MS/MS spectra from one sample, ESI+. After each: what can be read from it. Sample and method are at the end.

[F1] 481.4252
m/z 57.070 <29> C4H9+ / 71.085 <24> C5H11+ / 81.070 <54> C6H9+ / 85.101 <19> C6H13+ / 95.085 <34> C7H11+ / 109.101 <23> C8H13+ / 127.112 <23> C8H15O+ / 155.143 <36> C10H19O+ / 183.174 <24> C12H23O+ / 481.425 <999> precursor.
The ion is C30H57O4+. Likely class: Glycerolipids. Estimated probability 0.99. Elutes at 575 s. CE 23.

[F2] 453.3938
m/z 57.070 <31> C4H9+ / 71.085 <27> C5H11+ / 81.070 <63> C6H9+ / 85.101 <20> C6H13+ / 95.086 <40> C7H11+ / 109.101 <21> C8H13+ / 127.112 <34> C8H15O+ / 155.143 <51> C10H19O+ / 183.175 <46> C12H23O+ / 453.394 <999> precursor.
The ion is C28H53O4+. May be an in-source fragment. Estimated probability 0.94. Elutes at 575 s. CE 23.

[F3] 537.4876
m/z 71.086 <23> C5H11+ / 81.070 <51> C6H9+ / 83.086 <14> C6H11+ / 85.101 <18> C6H13+ / 95.086 <28> C7H11+ / 99.080 <13> C6H11O+ / 109.101 <14> C8H13+ / 155.143 <35> C10H19O+ / 267.268 <16> C18H35O+ / 537.487 <999> precursor.
The ion is C34H65O4+. Likely class: Glycerolipids. Estimated probability 0.99. Elutes at 575 s. CE 23.

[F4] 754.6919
m/z 85.101 <100> C6H13+ / 88.112 <232> / 101.121 <61> / 102.128 <999> / 135.073 <62> / 326.230 <63> / 549.116 <57> / 695.461 <110> / 724.724 <63>.
The ion is C46H92NO6+. Estimated probability 0.90. Elutes at 576 s. CE 23.

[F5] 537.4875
m/z 57.070 <245> C4H9+ / 71.086 <556> C5H11+ / 81.070 <999> C6H9+ / 83.086 <249> C6H11+ / 85.101 <290> C6H13+ / 95.085 <575> C7H11+ / 99.080 <272> C6H11O+ / 155.143 <619> C10H19O+ / 156.146 <221> / 537.487 <548> precursor.
Best ion formula, uncertain: C34H65O4+. Elutes at 577 s. CE 23.

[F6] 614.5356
m/z 102.128 <97> / 245.956 <77> / 357.069 <134> / 359.067 <116> / 369.300 <260> C22H41O4+ / 396.034 <71> / 397.331 <628> C24H45O4+ / 425.362 <999> C26H49O4+ / 453.393 <793> C28H53O4+ / 608.114 <77>.
C36H72NO6+; most likely C36H68O6 as [M+NH4]+. No structure assigned. Likely class: Glycerolipids. Estimated probability 0.98. Elutes at 577 s. CE 23.

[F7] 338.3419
m/z 57.065 <18> / 81.069 <18> C6H9+ / 83.085 <17> C6H11+ / 97.101 <20> C7H13+ / 109.862 <15> / 111.117 <23> C8H15+ / 296.960 <15> / 303.303 <84> / 321.315 <107> C22H41O+ loss of NH3 / 338.342 <999> precursor.
The ion is C22H44NO+. Estimated probability 1.00. Elutes at 577 s. CE 23.

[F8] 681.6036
m/z 81.070 <103> C6H9+ / 127.112 <38> / 155.144 <34> / 397.331 <507> C24H45O4+ / 425.363 <262> C26H49O4+ / 453.393 <305> C28H53O4+ / 481.425 <408> C30H57O4+ / 509.456 <999> C32H61O4+ / 537.488 <672> C34H65O4+.
C42H81O6+; most likely C42H80O6 as [M+H]+. No structure assigned. Likely class: Glycerolipids. Estimated probability 0.99. Elutes at 578 s. CE 23.

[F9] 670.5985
m/z 102.128 <459> / 369.299 <357> C22H41O4+ / 397.332 <395> C24H45O4+ / 425.361 <350> C26H49O4+ / 453.393 <457> C28H53O4+ / 481.426 <814> C30H57O4+ / 509.456 <999> C32H61O4+ / 628.581 <83> / 646.586 <377> / 657.602 <172>.
The ion is C40H80NO6+. Likely class: Glycerolipids. Estimated probability 0.99. Elutes at 580 s. CE 23.

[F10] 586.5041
m/z 89.060 <186> / 133.086 <118> / 242.902 <67> / 255.059 <64> / 369.300 <193> C22H41O4+ / 397.331 <979> C24H45O4+ / 425.363 <999> C26H49O4+ / 441.388 <74> / 482.394 <69> / 504.932 <73>.
C34H68NO6+; most likely C34H64O6 as [M+NH4]+. No structure assigned. Likely class: Glycerolipids. Estimated probability 0.97. Elutes at 580 s. CE 23.

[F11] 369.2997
m/z 57.070 <123> C4H9+ / 81.070 <49> C6H9+ / 99.080 <30> C6H11O+ / 109.101 <25> C8H13+ / 127.112 <225> C8H15O+ / 145.122 <16> C8H17O2+ / 147.117 <13> C11H15+ / 225.186 <20> / 327.077 <14> / 369.300 <999> precursor.
The ion is C22H41O4+. Likely class: Fatty Acyls. May be an in-source fragment. Estimated probability 1.00. Elutes at 581 s. CE 23.

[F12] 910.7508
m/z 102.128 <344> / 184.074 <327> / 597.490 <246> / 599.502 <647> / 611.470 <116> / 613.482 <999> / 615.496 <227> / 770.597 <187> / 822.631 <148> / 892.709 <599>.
Unassigned. Elutes at 582 s. CE 23.

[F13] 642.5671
m/z 102.128 <393> / 369.299 <121> C22H41O4+ / 389.289 <125> C21H41O6+ / 391.306 <332> C21H43O6+ / 397.331 <253> C24H45O4+ / 397.362 <86> / 425.362 <514> C26H49O4+ / 453.393 <999> C28H53O4+ / 481.425 <713> C30H57O4+ / 625.578 <231>.
The ion is C38H76NO6+. Likely class: Glycerolipids. Estimated probability 0.99. Elutes at 583 s. CE 23.

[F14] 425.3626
m/z 57.070 <43> C4H9+ / 71.085 <33> C5H11+ / 81.070 <62> C6H9+ / 95.086 <36> C7H11+ / 99.080 <16> C6H11O+ / 109.101 <21> C8H13+ / 127.112 <42> C8H15O+ / 155.143 <95> C10H19O+ / 183.174 <35> C12H23O+ / 425.363 <999> precursor.
The ion is C26H49O4+. May be an in-source fragment. Estimated probability 1.00. Elutes at 584 s. CE 23.

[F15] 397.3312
m/z 57.070 <74> C4H9+ / 71.086 <38> C5H11+ / 81.070 <94> C6H9+ / 95.085 <23> C7H11+ / 99.080 <22> C6H11O+ / 109.101 <18> C8H13+ / 127.112 <123> C8H15O+ / 137.132 <15> C10H17+ / 155.143 <109> C10H19O+ / 397.331 <999> precursor.
The ion is C24H45O4+. Likely class: Fatty Acyls. May be an in-source fragment. Estimated probability 0.99. Elutes at 585 s. CE 23.

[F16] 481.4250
m/z 57.070 <35> C4H9+ / 71.086 <27> C5H11+ / 81.070 <59> C6H9+ / 95.085 <29> C7H11+ / 99.080 <21> C6H11O+ / 109.101 <25> C8H13+ / 127.112 <33> C8H15O+ / 155.143 <33> C10H19O+ / 183.174 <20> C12H23O+ / 481.425 <999> precursor.
The ion is C30H57O4+. Likely class: Glycerolipids. Estimated probability 0.99. May be an in-source fragment of F13. Elutes at 585 s. CE 23.

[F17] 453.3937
m/z 57.070 <38> C4H9+ / 71.086 <24> C5H11+ / 81.070 <61> C6H9+ / 95.086 <36> C7H11+ / 109.101 <22> C8H13+ / 127.112 <31> C8H15O+ / 155.143 <40> C10H19O+ / 183.174 <43> C12H23O+ / 211.205 <20> C14H27O+ / 453.394 <999> precursor.
The ion is C28H53O4+. Estimated probability 0.94. May be an in-source fragment of F13. Elutes at 585 s. CE 23.

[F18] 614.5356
m/z 357.068 <125> / 358.071 <72> / 359.064 <79> / 369.302 <70> / 375.772 <61> / 397.332 <455> C24H45O4+ / 415.253 <109> / 425.363 <999> C26H49O4+ / 453.393 <699> C28H53O4+ / 477.454 <63>.
C36H72NO6+; most likely C36H68O6 as [M+NH4]+. No structure assigned. Likely class: Glycerolipids. Estimated probability 0.99. Elutes at 588 s. CE 23.

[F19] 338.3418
m/z 83.086 <25> C6H11+ / 97.101 <24> C7H13+ / 111.117 <30> C8H15+ / 145.047 <17> / 184.170 <16> C11H22NO+ / 261.905 <18> / 274.210 <17> / 303.305 <82> C22H39+ loss of H2O + NH3 / 321.315 <144> C22H41O+ loss of NH3 / 338.342 <999> precursor.
The ion is C22H44NO+. Estimated probability 1.00. Elutes at 588 s. CE 23.

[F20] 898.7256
m/z 102.128 <203> C6H16N+ / 184.073 <999> C5H15NO4P+ / 898.727 <305> precursor.
Lipid: PC 44:2 (C52H100NO8P, [M+H]+). Elutes at 589 s. CE 23.

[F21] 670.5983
m/z 102.128 <638> / 369.300 <500> C22H41O4+ / 397.330 <386> / 425.363 <572> C26H49O4+ / 453.395 <733> C28H53O4+ / 481.425 <999> C30H57O4+ / 509.455 <952> C32H61O4+ / 635.599 <187> / 646.591 <447> / 657.604 <216>.
The ion is C40H80NO6+. Likely class: Glycerolipids. Estimated probability 0.99. Elutes at 591 s. CE 23.

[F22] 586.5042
m/z 89.060 <138> / 133.086 <138> / 177.112 <64> / 202.066 <102> / 243.232 <73> C15H31O2+ / 369.300 <162> C22H41O4+ / 397.331 <897> C24H45O4+ / 425.362 <999> C26H49O4+ / 461.650 <66> / 569.426 <125>.
Best ion formula, uncertain: C34H68NO6+. Elutes at 591 s. CE 23.

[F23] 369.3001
m/z 57.070 <110> C4H9+ / 71.086 <12> C5H11+ / 81.070 <92> C6H9+ / 99.081 <20> C6H11O+ / 109.101 <32> C8H13+ / 127.112 <241> C8H15O+ / 161.133 <11> C12H17+ / 225.185 <16> C14H25O2+ / 369.300 <999> precursor.
The ion is C22H41O4+. Likely class: Fatty Acyls. May be an in-source fragment. Estimated probability 1.00. Elutes at 592 s. CE 23.

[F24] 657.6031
m/z 76.919 <21> / 125.032 <21> / 138.061 <19> / 387.311 <30> C22H43O5+ / 405.321 <138> C22H45O6+ / 639.592 <208> C40H79O5+ loss of H2O / 657.602 <999> precursor.
Best ion formula, uncertain: C40H81O6+. Estimated probability 0.56. Elutes at 593 s. CE 23.

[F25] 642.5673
m/z 102.128 <390> / 171.014 <122> / 191.107 <109> C12H15O2+ / 369.301 <161> / 391.307 <379> / 397.331 <310> C24H45O4+ / 425.362 <586> C26H49O4+ / 453.394 <999> C28H53O4+ / 481.424 <714> C30H57O4+ / 625.577 <250>.
The ion is C38H76NO6+. Likely class: Glycerolipids. Estimated probability 1.00. Elutes at 594 s. CE 23.

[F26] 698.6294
m/z 155.143 <32> / 397.331 <728> C24H45O4+ / 425.363 <185> C26H49O4+ / 453.395 <142> C28H53O4+ / 481.425 <175> C30H57O4+ / 509.456 <999> C32H61O4+ / 537.487 <950> C34H65O4+ / 538.491 <44> / 565.518 <45> C36H69O4+.
C42H84NO6+; most likely C42H80O6 as [M+NH4]+. No structure assigned. Likely class: Glycerolipids. Estimated probability 0.97. Elutes at 595 s. CE 23.

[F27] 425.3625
m/z 57.070 <53> C4H9+ / 71.085 <27> C5H11+ / 81.070 <72> C6H9+ / 83.085 <18> C6H11+ / 95.086 <30> C7H11+ / 99.080 <24> C6H11O+ / 127.112 <42> C8H15O+ / 155.143 <107> C10H19O+ / 183.174 <38> C12H23O+ / 425.362 <999> precursor.
The ion is C26H49O4+. May be an in-source fragment. Estimated probability 1.00. Elutes at 595 s. CE 23.

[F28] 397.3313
m/z 57.070 <80> C4H9+ / 71.085 <16> C5H11+ / 81.070 <90> C6H9+ / 95.085 <16> C7H11+ / 99.080 <16> C6H11O+ / 109.101 <23> C8H13+ / 127.112 <115> C8H15O+ / 137.132 <15> C10H17+ / 155.143 <85> C10H19O+ / 397.331 <999> precursor.
The ion is C24H45O4+. Likely class: Fatty Acyls. May be an in-source fragment. Estimated probability 0.99. Elutes at 595 s. CE 23.

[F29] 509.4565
m/z 57.070 <39> C4H9+ / 71.085 <22> C5H11+ / 81.070 <47> C6H9+ / 99.080 <19> C6H11O+ / 109.101 <27> C8H13+ / 127.112 <64> C8H15O+ / 155.143 <14> C10H19O+ / 267.268 <25> C18H35O+ / 441.225 <18> / 509.456 <999> precursor.
The ion is C32H61O4+. Likely class: Glycerolipids. May be an in-source fragment. Estimated probability 0.99. Elutes at 595 s. CE 23.

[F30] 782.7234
m/z 85.101 <50> C6H13+ / 88.112 <46> / 102.128 <999> / 184.074 <69> / 481.387 <55> / 579.535 <58> C37H71O4+ / 723.491 <40>.
The ion is C48H96NO6+. Estimated probability 0.95. Elutes at 597 s. CE 23.

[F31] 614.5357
m/z 102.128 <171> / 202.066 <112> / 202.089 <119> / 357.068 <129> / 369.300 <89> C22H41O4+ / 397.332 <313> C24H45O4+ / 415.255 <97> / 425.363 <999> C26H49O4+ / 438.662 <71> / 453.394 <690> C28H53O4+.
C36H72NO6+; most likely C36H68O6 as [M+NH4]+. No structure assigned. Likely class: Glycerolipids. Estimated probability 0.97. Elutes at 598 s. CE 23.

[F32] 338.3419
m/z 57.070 <18> C4H9+ / 83.086 <32> C6H11+ / 97.101 <29> C7H13+ / 144.814 <15> / 149.132 <20> C11H17+ / 202.066 <27> / 226.217 <18> C14H28NO+ / 303.305 <85> C22H39+ loss of H2O + NH3 / 321.316 <150> C22H41O+ loss of NH3 / 338.342 <999> precursor.
The ion is C22H44NO+. Estimated probability 1.00. Elutes at 599 s. CE 23.

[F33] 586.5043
m/z 89.060 <79> / 91.915 <50> / 133.086 <140> / 306.369 <56> / 369.300 <201> C22H41O4+ / 397.331 <999> C24H45O4+ / 425.362 <784> C26H49O4+ / 440.110 <59> / 569.423 <68>.
Best ion formula, uncertain: C34H68NO6+. Elutes at 602 s. CE 23.

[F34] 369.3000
m/z 53.991 <11> / 57.070 <123> C4H9+ / 81.070 <90> C6H9+ / 99.080 <35> C6H11O+ / 109.101 <23> C8H13+ / 127.112 <251> C8H15O+ / 155.143 <16> C10H19O+ / 225.185 <12> C14H25O2+ / 271.293 <13> / 369.300 <999> precursor.
The ion is C22H41O4+. Likely class: Fatty Acyls. May be an in-source fragment. Estimated probability 1.00. Elutes at 602 s. CE 23.

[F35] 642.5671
m/z 102.128 <597> / 171.014 <173> / 191.106 <211> C12H15O2+ / 369.300 <189> C22H41O4+ / 391.306 <560> C21H43O6+ / 397.332 <400> C24H45O4+ / 425.363 <715> C26H49O4+ / 453.393 <999> C28H53O4+ / 481.425 <979> C30H57O4+ / 625.578 <316>.
The ion is C38H76NO6+. Likely class: Glycerolipids. Estimated probability 1.00. Elutes at 605 s. CE 23.

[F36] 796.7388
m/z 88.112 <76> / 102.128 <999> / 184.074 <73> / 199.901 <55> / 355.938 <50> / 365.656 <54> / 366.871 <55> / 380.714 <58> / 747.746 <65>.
The ion is C49H98NO6+. Estimated probability 0.92. Elutes at 605 s. CE 23.

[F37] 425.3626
m/z 57.070 <37> C4H9+ / 81.070 <107> C6H9+ / 83.085 <25> C6H11+ / 85.101 <31> C6H13+ / 95.086 <48> C7H11+ / 99.081 <25> C6H11O+ / 127.112 <45> C8H15O+ / 155.143 <101> C10H19O+ / 183.174 <35> C12H23O+ / 425.362 <999> precursor.
The ion is C26H49O4+. May be an in-source fragment. Estimated probability 1.00. Elutes at 606 s. CE 23.

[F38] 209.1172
m/z 135.080 <805> C9H11O+ loss of C3H6O2 / 149.023 <35> / 209.117 <999> precursor.
The ion is C12H17O3+. Estimated probability 0.96. Elutes at 606 s. CE 23.

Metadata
Species: Homo sapiens
Instrument: Thermo Orbitrap Exploris 240
Time: 72 hours post infection
Strain: HFF-hTERT fibroblasts
Treatment: HCMV infection (TB40/E-GFP)
Material: cultured fibroblast cells
Sample: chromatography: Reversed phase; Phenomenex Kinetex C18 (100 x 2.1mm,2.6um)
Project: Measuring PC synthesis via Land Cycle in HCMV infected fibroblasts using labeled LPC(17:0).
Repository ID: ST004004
